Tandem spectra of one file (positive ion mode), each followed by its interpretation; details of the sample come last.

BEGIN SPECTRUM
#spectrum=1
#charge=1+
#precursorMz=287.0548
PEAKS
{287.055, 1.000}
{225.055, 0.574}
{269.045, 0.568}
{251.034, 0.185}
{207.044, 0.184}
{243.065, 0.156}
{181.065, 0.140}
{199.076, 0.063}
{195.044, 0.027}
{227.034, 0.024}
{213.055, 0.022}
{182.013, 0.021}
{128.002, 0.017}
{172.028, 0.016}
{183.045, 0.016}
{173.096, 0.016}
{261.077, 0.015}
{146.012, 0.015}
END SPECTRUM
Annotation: The ion is best explained as C15H11O6+. It comes off at 2.1 min.
Assigned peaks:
  181.065 = C13H9O+
  195.044 = C13H7O2+
  199.076 = C13H11O2+
  225.055 = C14H9O3+
  227.034 = C13H7O4+
  243.065 = C14H11O4+
  269.045 = C15H9O5+
  287.055 = C15H11O6+ precursor

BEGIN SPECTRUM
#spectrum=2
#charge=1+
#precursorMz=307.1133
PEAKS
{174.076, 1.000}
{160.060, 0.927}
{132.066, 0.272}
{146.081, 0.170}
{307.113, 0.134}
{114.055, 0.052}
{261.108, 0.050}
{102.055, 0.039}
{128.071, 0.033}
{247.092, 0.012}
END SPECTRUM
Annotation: C11H19N2O8+; most likely C11H18N2O8 as [M+H]+. No structure assigned. Likely class: Carboxylic acids and derivatives. It comes off at 2.3 min.
Chance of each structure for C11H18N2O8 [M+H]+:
  CC(C(=O)O)N(CCN(CC(=O)O)CC(=O)O)CC(=O)O: 0.14
  COC(=O)CN(CCN(CC(=O)O)CC(=O)O)CC(=O)O (in silico): 0.04
  CC(CN(CC(=O)O)CC(=O)O)N(CC(=O)O)CC(=O)O: 0.03
  something else: 0.79
Assigned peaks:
  114.055 = C5H8NO2+
  132.066 = C5H10NO3+
  146.081 = C6H12NO3+
  160.060 = C6H10NO4+
  174.076 = C7H12NO4+
  261.108 = C10H17N2O6+
  307.113 = C11H19N2O8+ precursor

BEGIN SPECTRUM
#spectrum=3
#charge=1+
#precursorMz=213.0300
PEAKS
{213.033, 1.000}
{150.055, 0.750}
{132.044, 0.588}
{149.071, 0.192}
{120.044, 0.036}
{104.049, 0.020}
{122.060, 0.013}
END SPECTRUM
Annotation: C8H9N2O3S+; most likely C8H8N2O3S as [M+H]+. No structure assigned. It comes off at 2.6 min.
Assigned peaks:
  120.044 = C7H6NO+
  132.044 = C8H6NO+
  149.071 = C8H9N2O+
  150.055 = C8H8NO2+
  213.033 = C8H9N2O3S+ precursor

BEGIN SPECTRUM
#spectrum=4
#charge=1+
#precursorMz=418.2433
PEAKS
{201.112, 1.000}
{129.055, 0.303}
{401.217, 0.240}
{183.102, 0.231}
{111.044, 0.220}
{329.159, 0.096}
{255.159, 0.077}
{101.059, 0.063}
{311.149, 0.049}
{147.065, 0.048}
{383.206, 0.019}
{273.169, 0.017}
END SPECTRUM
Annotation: Level 3: C20H32O8 | [M+NH4]+ | (AA-BD)2 cylic or isomer | O=C1CCCCC(=O)OCCCCOC(=O)CCCCC(=O)OCCCCO1. It comes off at 3.4 min.
Assigned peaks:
  101.059 = C5H9O2+
  111.044 = C6H7O2+
  129.055 = C6H9O3+
  147.065 = C6H11O4+
  183.102 = C10H15O3+
  201.112 = C10H17O4+
  255.159 = C14H23O4+
  401.217 = C20H33O8+

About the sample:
Source: Homo sapiens
MS platform: LTQ Velos ETD
Material: blood plasma
Clinical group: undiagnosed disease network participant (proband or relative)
Method: LC-MS/MS lipidomics, positive mode
Data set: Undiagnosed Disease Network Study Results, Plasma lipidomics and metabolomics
